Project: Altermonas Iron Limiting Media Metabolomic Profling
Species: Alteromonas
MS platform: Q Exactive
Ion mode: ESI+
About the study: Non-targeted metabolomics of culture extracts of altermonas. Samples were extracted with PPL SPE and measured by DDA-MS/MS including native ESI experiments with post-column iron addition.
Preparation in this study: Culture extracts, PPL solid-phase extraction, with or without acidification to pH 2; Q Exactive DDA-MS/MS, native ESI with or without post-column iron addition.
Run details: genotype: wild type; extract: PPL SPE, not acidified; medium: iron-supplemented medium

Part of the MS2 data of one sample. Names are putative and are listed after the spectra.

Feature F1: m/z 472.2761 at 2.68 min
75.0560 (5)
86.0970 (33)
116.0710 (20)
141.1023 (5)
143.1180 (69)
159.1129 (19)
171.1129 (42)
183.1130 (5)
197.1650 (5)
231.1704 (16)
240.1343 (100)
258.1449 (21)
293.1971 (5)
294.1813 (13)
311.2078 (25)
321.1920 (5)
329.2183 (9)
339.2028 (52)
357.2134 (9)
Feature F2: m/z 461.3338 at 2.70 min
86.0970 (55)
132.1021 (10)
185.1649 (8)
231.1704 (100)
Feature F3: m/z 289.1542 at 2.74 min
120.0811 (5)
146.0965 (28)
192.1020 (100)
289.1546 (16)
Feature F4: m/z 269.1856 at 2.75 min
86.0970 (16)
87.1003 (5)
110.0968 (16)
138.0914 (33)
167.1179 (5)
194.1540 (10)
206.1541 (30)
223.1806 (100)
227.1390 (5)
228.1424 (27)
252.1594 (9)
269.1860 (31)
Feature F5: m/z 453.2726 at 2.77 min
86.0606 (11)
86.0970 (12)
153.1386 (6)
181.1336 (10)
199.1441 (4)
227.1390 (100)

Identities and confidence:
F1 (472.2761): Likely formula C21H37N5O7 ([M+H]+, ion C21H38N5O7+). (p = 0.99).
Peaks:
357.2134 C16H29N4O5+ (C5H9NO2 lost)
339.2028 C16H27N4O4+ (C5H11NO3 lost)
329.2183 C15H29N4O4+ (C6H9NO3 lost)
294.1813 C15H24N3O3+ (C6H14N2O4 lost)
258.1449 C11H20N3O4+
240.1343 C11H18N3O3+
231.1704 C11H23N2O3+
197.1650 C11H21N2O+
183.1130 C9H15N2O2+
171.1129 C8H15N2O2+
159.1129 C7H15N2O2+
143.1180 C7H15N2O+
141.1023 C7H13N2O+
116.0710 C5H10NO2+
86.0970 C5H12N+
75.0560 C2H7N2O+
F2 (461.3338): The ion is C22H45N4O6+. Class: Carboxylic acids and derivatives.
Peaks:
231.1704 C11H23N2O3+
185.1649 C10H21N2O+
132.1021 C6H14NO2+
86.0970 C5H12N+
F3 (289.1542): Formula C16H20N2O3 ([M+H]+), rings plus double bonds: 8. No structure assigned.
Peaks:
289.1546 C16H21N2O3+ (precursor)
192.1020 C11H14NO2+ (C5H7NO lost)
146.0965 C10H12N+ (C6H9NO3 lost)
120.0811 C8H10N+ (C8H11NO3 lost)
F4 (269.1856): Likely formula C14H24N2O3 ([M+H]+, ion C14H25N2O3+). Class: Carboxylic acids and derivatives.
Peaks:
269.1860 C14H25N2O3+ (precursor)
252.1594 C14H22NO3+ (NH3 lost)
227.1390 C11H19N2O3+ (C3H6 lost)
223.1806 C13H23N2O+ (CH2O2 lost)
206.1541 C13H20NO+ (CH5NO2 lost)
194.1540 C12H20NO+ (C2H5NO2 lost)
167.1179 C9H15N2O+ (C5H10O2 lost)
138.0914 C8H12NO+ (C6H13NO2 lost)
110.0968 C7H12N+ (C7H13NO3 lost)
86.0970 C5H12N+ (C9H13NO3 lost)
F5 (453.2726): The ion is C22H37N4O6+. (p = 1.00).
Peaks:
227.1390 C11H19N2O3+
199.1441 C10H19N2O2+
181.1336 C10H17N2O+
153.1386 C9H17N2+
86.0970 C5H12N+
86.0606 C4H8NO+
